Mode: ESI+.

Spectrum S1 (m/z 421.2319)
{(141.0877 2)(C6H14NaO2+) (146.9815 44)(C2H5NaO4P+) (203.0438 8)(C6H13NaO4P+) (221.0557 22)(C6H15NaO5P+) (321.1434 34)(C12H27NaO6P+) (421.2318 100)(precursor)}
Annotation?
Likely formula C18H39O7P ([M+Na]+, ion C18H39NaO7P+). Class: Organic phosphoric acids and derivatives. Retention 391 s.
Possible structures for C18H39O7P [M+Na]+ (probability): Tri(butoxyethyl)phosphate, CCCCOCCOP(=O)(OCCOCCCC)OCCOCCCC: 0.17 | something else: 0.83

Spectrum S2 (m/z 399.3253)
{(57.0704 22)(C4H9+) (59.9319 6) (64.9778 5) (80.9479 6) (81.0703 25)(C6H9+) (83.0857 24)(C6H11+) (95.0858 34)(C7H11+) (97.1013 14)(C7H13+) (97.8853 6) (107.0858 12)(C8H11+) (109.1009 17)(C8H13+) (119.0861 10)(C9H11+) (121.1013 14)(C9H13+) (123.1170 12)(C9H15+) (135.1171 35)(C10H15+) (147.1170 15)(C11H15+) (149.1326 14)(C11H17+) (161.1323 50)(C12H17+) (175.1485 13)(C13H19+) (189.1635 8)(C14H21+) (199.0733 8) (201.1644 12)(C15H21+) (203.1793 12)(C15H23+) (209.1531 7)(C13H21O2+) (215.1802 26)(C16H23+) (223.1675 7) (237.1856 7)(C15H25O2+) (257.2277 9) (289.2176 7) (311.8866 7) (317.2433 7) (399.3260 100)(precursor)}
Which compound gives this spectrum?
Composition C27H43O2+; not identified further. Class: Steroids and steroid derivatives. Retention 400 s.
Possible structures (probability): 3-hydroxy-5-cholestenoic acid, CC(CCCC(C)C1CCC2C3CC=C4CC(O)CCC4(C)C3CCC12C)C(=O)O as [M+H-H2O]+: 0.07 | 3beta,7beta-Dihydroxy-5beta-cholestan-26-oic acid, CC(CCCC(C)C1CCC2C3C(O)CC4CC(O)CCC4(C)C3CCC12C)C(=O)O as [M+H-2H2O]+: 0.06 | something else: 0.87

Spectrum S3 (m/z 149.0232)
{(65.0389 5)(C5H5+) (81.0701 3) (93.0334 3)(C6H5O+) (93.0700 5) (107.0853 5) (121.0283 24)(C7H5O2+) (121.1009 2) (122.0312 1) (130.0287 1) (149.0233 100)(precursor)}
Identity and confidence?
Composition C8H5O3+; not identified further. Retention 401 s.

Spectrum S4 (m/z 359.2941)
{(67.0545 15)(C5H7+) (69.0701 10)(C5H9+) (79.0545 7)(C6H7+) (81.0699 56)(C6H9+) (83.0855 12)(C6H11+) (93.0698 30)(C7H9+) (95.0854 70)(C7H11+) (97.1011 10)(C7H13+) (107.0854 40)(C8H11+) (109.1011 38)(C8H13+) (119.0852 8)(C9H11+) (121.1011 58)(C9H13+) (123.1166 16)(C9H15+) (133.1008 13)(C10H13+) (135.0801 5)(C9H11O+) (135.1166 86)(C10H15+) (147.1165 15)(C11H15+) (149.0957 6)(C10H13O+) (149.1324 61)(C11H17+) (153.0909 10)(C9H13O2+) (161.1323 13)(C12H17+) (163.1116 8)(C11H15O+) (163.1480 29)(C12H19+) (167.1060 9)(C10H15O2+) (175.1481 11)(C13H19+) (177.1272 13)(C12H17O+) (177.1637 15)(C13H21+) (181.1222 15)(C11H17O2+) (189.1635 14)(C14H21+) (195.1377 23)(C12H19O2+) (203.1789 10)(C15H23+) (209.1541 11)(C13H21O2+) (235.1684 11)(C15H23O2+) (249.1850 13)(C16H25O2+) (263.2002 10)(C17H27O2+) (359.2943 100)(precursor)}
Best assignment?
C24H40O3, seen as [M+H-H2O]+. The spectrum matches Lithocholic acid, CC(CCC(=O)O)C1CCC2C3CCC4CC(O)CCC4(C)C3CCC12C (MSI level 2). Belongs to Steroids and steroid derivatives. Retention 404 s.

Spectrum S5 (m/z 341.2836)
{(81.0702 12)(C6H9+) (83.0857 4)(C6H11+) (85.0651 5)(C5H9O+) (93.0700 3)(C7H9+) (95.0858 13)(C7H11+) (97.0652 3)(C6H9O+) (107.0855 5)(C8H11+) (109.1013 10)(C8H13+) (119.0857 3)(C9H11+) (121.1010 15)(C9H13+) (131.0859 9)(C10H11+) (133.1012 3)(C10H13+) (135.1163 17)(C10H15+) (145.1012 11)(C11H13+) (147.1171 9)(C11H15+) (149.1334 9)(C11H17+) (159.1173 13)(C12H15+) (161.1332 5)(C12H17+) (163.1489 4)(C12H19+) (171.1176 3)(C13H15+) (173.1324 8)(C13H17+) (175.1482 4)(C13H19+) (185.1324 4)(C14H17+) (187.1489 11)(C14H19+) (189.1651 3) (199.1488 5)(C15H19+) (201.1634 5)(C15H21+) (213.1626 15) (215.1794 3)(C16H23+) (227.1797 13)(C17H23+) (229.1954 4)(C17H25+) (241.1959 4)(C18H25+) (301.1401 18) (323.2728 71)(C24H35+) (324.2773 12) (341.2837 100)(precursor)}
What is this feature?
Composition C24H37O+; not identified further. Class: Steroids and steroid derivatives. Retention 405 s.
Possible structures (probability): CC(CCC=O)C1CCC2C3CCC4CC(O)CCC4(C)C3=CCC12C as [M+H-H2O]+: 0.04 | CC(=O)CCCC1CCC2C3CC=C4CC(O)CCC4(C)C3CCC12C as [M+H-H2O]+: 0.03 | Lithocholic acid, CC(CCC(=O)O)C1CCC2C3CCC4CC(O)CCC4(C)C3CCC12C as [M+H-2H2O]+: 0.03 | something else: 0.90

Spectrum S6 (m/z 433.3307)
{(87.0105 4) (90.9762 5) (100.9780 4) (113.0595 8)(C6H9O2+) (133.1011 4)(C10H13+) (136.8228 4) (147.1167 18)(C11H15+) (159.1166 8)(C12H15+) (161.1323 5)(C12H17+) (173.1322 6)(C13H17+) (255.2109 81)(C19H27+) (256.2134 5) (273.2208 100)(C19H29O+) (274.2248 9) (312.8984 5) (357.2776 6)(C24H37O2+) (415.3200 30)(C27H43O3+) (433.3296 6)(precursor)}
Identity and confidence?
Composition C27H45O4+; not identified further. Retention 412 s.

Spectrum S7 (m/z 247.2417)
{(67.0545 14)(C5H7+) (69.0701 13)(C5H9+) (71.0855 3)(C5H11+) (79.0543 20)(C6H7+) (81.0699 42)(C6H9+) (93.0697 29)(C7H9+) (95.0852 28)(C7H11+) (97.1011 5)(C7H13+) (107.0852 27)(C8H11+) (109.1009 20)(C8H13+) (121.1009 42)(C9H13+) (123.1164 5)(C9H15+) (124.0866 16) (135.1166 41)(C10H15+) (137.1324 4)(C10H17+) (149.1325 34)(C11H17+) (150.1360 4) (163.1477 23)(C12H19+) (177.1640 13)(C13H21+) (191.1794 6)(C14H23+) (247.2417 100)(precursor)}
What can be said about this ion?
Composition C18H31+; not identified further. Retention 416 s.

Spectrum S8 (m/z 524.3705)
{(56.9554 4) (60.0811 4)(C3H10N+) (86.0962 15)(C5H12N+) (104.1068 76)(C5H14NO+) (184.0731 100)(C5H15NO4P+) (446.7508 5)}
What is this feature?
Fragments are those of a lysophosphatidylcholine. Mass fits LPC 18:0, C26H54NO7P, as [M+H]+. Branching and the place of the chain on the backbone are not determined. Retention 417 s.

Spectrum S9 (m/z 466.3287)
{(69.0696 4)(C5H9+) (84.0808 14)(C5H10N+) (155.0096 4)(C3H8O5P+) (294.3148 100)(C20H40N+) (295.3188 16) (312.3252 57)(C20H42NO+) (313.3299 5) (392.2909 8)(C20H43NO4P+) (448.3178 18)(C23H47NO5P+) (466.3300 26)(precursor)}
What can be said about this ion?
Likely formula C23H48NO6P ([M+H]+, ion C23H49NO6P+). Class: Glycerophospholipids. Retention 420 s.
Possible structures for C23H48NO6P [M+H]+ (probability): CCCCCCCCC=CCCCCCCCCNCCOP(=O)(O)OCC(O)CO (in silico): 0.09 | something else: 0.91

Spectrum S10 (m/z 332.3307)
{(58.0655 19)(C3H8N+) (91.0541 51)(C7H7+) (127.9412 5) (189.8750 5) (195.9716 6) (240.2681 10)(C16H34N+) (291.9924 6) (332.3307 100)(precursor)}
Best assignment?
Benzyl-dimethyl-tetradecylammonium, CCCCCCCCCCCCCC[N+](C)(C)Cc1ccccc1 or a close isomer (C23H42N, [M]+). Class: Benzene and substituted derivatives. Retention 428 s.
Possible structures for C23H42N [M]+ (probability): Benzyl-dimethyl-tetradecylammonium, CCCCCCCCCCCCCC[N+](C)(C)Cc1ccccc1: 0.93 | something else: 0.07

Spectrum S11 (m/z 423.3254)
{(69.0701 8)(C5H9+) (76.1070 8) (81.0700 27)(C6H9+) (93.0700 8)(C7H9+) (95.0855 52)(C7H11+) (105.0699 74)(C8H9+) (107.0853 16)(C8H11+) (109.1013 47)(C8H13+) (119.0855 54)(C9H11+) (121.1011 39)(C9H13+) (123.1169 10)(C9H15+) (131.0855 14)(C10H11+) (133.1011 47)(C10H13+) (135.1167 34)(C10H15+) (145.1008 28)(C11H13+) (147.1164 30)(C11H15+) (149.1327 31)(C11H17+) (159.1171 38)(C12H15+) (161.1325 33)(C12H17+) (163.1476 11)(C12H19+) (173.1319 44)(C13H17+) (175.1478 47)(C13H19+) (185.1325 10)(C14H17+) (187.1479 73)(C14H19+) (189.1637 34)(C14H21+) (191.1795 100)(C14H23+) (199.1482 8)(C15H19+) (201.1635 14)(C15H21+) (203.1798 33)(C15H23+) (215.1794 13)(C16H23+) (217.1940 9) (219.1372 33)(C14H19O2+) (233.1539 15)(C15H21O2+) (298.0229 8) (377.3181 8) (423.3233 59)(precursor)}
What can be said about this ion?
Composition C29H43O2+; not identified further. Retention 428 s.

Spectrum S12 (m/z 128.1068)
{(55.0547 3)(C4H7+) (55.9348 11) (59.9305 6) (69.0702 15)(C5H9+) (70.0653 38)(C4H8N+) (85.0069 12) (88.9684 3) (118.9673 6) (120.9639 3) (125.8505 2) (128.1068 100)(precursor)}
What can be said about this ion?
Composition C7H14NO+; not identified further. Retention 450 s.

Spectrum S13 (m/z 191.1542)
{(107.0853 7)(C8H11+) (109.1007 5)(C8H13+) (121.1006 6)(C9H13+) (129.9687 5) (148.1121 80)(C10H14N+) (167.9236 5) (191.1539 100)(precursor)}
Best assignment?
Likely formula C12H18N2 ([M+H]+, ion C12H19N2+). Retention 456 s.

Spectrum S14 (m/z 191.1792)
{(55.0547 5)(C4H7+) (57.0704 4)(C4H9+) (69.0701 15)(C5H9+) (79.0544 4)(C6H7+) (81.0698 8)(C6H9+) (83.0856 10)(C6H11+) (93.0699 18)(C7H9+) (95.0855 48)(C7H11+) (97.1011 8)(C7H13+) (107.0854 27)(C8H11+) (109.1012 25)(C8H13+) (121.1011 53)(C9H13+) (122.1043 4) (123.1169 5)(C9H15+) (135.1167 44)(C10H15+) (136.1198 4) (148.1120 16) (149.1324 11)(C11H17+) (174.1273 2) (191.1792 100)(precursor)}
What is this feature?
Composition C14H23+; not identified further. Retention 458 s.

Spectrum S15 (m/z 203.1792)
{(69.0701 6)(C5H9+) (81.0700 7)(C6H9+) (91.0543 2)(C7H7+) (95.0856 19)(C7H11+) (105.0698 17)(C8H9+) (107.0854 11)(C8H11+) (109.1011 16)(C8H13+) (111.9682 12) (112.9668 9) (119.0855 27)(C9H11+) (121.1010 10)(C9H13+) (123.1165 2)(C9H15+) (129.9786 5) (133.1011 42)(C10H13+) (134.1040 2) (145.1011 2)(C11H13+) (147.1167 34)(C11H15+) (161.1324 15)(C12H17+) (175.1479 6)(C13H19+) (203.1794 100)(precursor)}
Which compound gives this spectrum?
Composition C15H23+; not identified further. Retention 459 s.

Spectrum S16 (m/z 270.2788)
{(57.0705 8)(C4H9+) (71.0859 11)(C5H11+) (73.9716 5) (78.9391 5) (158.1540 37)(C9H20NO+) (221.1526 6) (270.2790 100)(precursor)}
What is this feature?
Likely formula C17H35NO ([M+H]+, ion C17H36NO+). Retention 469 s.
Possible structures for C17H35NO [M+H]+ (probability): N,N-bis(2-ethylhexyl)formamide, CCCCC(CC)CN(C=O)CC(CC)CCCC: 0.28 | N,N-dioctylformamide, CCCCCCCCN(C=O)CCCCCCCC: 0.06 | N-octylnonanamide, CCCCCCCCNC(=O)CCCCCCCC: 0.04 | something else: 0.62

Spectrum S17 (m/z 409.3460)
{(52.0442 4) (57.0701 5)(C4H9+) (65.9623 5) (67.0544 5)(C5H7+) (68.9850 4) (81.0699 19)(C6H9+) (93.0698 9)(C7H9+) (95.0857 41)(C7H11+) (107.0854 32)(C8H11+) (109.1012 31)(C8H13+) (119.0853 8)(C9H11+) (121.1009 30)(C9H13+) (123.1165 10)(C9H15+) (131.0859 6)(C10H11+) (133.1011 22)(C10H13+) (135.1160 5)(C10H15+) (139.1121 6)(C9H15O+) (145.1015 8)(C11H13+) (147.1165 20)(C11H15+) (149.1320 28)(C11H17+) (159.1167 26)(C12H15+) (161.1326 23)(C12H17+) (163.1479 21)(C12H19+) (173.1335 9) (175.1479 23)(C13H19+) (177.1639 27)(C13H21+) (187.1475 35)(C14H19+) (189.1637 21)(C14H21+) (201.1635 67)(C15H21+) (203.1791 30)(C15H23+) (213.1618 6) (215.1794 42)(C16H23+) (217.1606 5) (241.1951 6)(C18H25+) (283.2411 6)(C21H31+) (409.3455 100)(precursor)}
Identity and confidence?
Composition C29H45O+; not identified further. Retention 481 s.

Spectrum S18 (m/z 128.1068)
{(55.9348 2) (59.9306 7) (62.9821 1) (69.0701 14)(C5H9+) (70.0655 33)(C4H8N+) (85.0068 8) (86.9412 2) (87.0187 2) (88.0759 2)(C4H10NO+) (104.9520 2) (111.0914 2) (118.9673 10) (120.9646 2) (128.1068 100)(precursor)}
Which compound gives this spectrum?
Composition C7H14NO+; not identified further. Retention 492 s.

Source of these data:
Organism: Rattus
Instrument: Q Exactive
Preparation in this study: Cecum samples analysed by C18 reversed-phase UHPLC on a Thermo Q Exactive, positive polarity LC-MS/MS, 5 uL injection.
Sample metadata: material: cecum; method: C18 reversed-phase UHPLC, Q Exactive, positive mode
Title: SEED - Rat Cecum
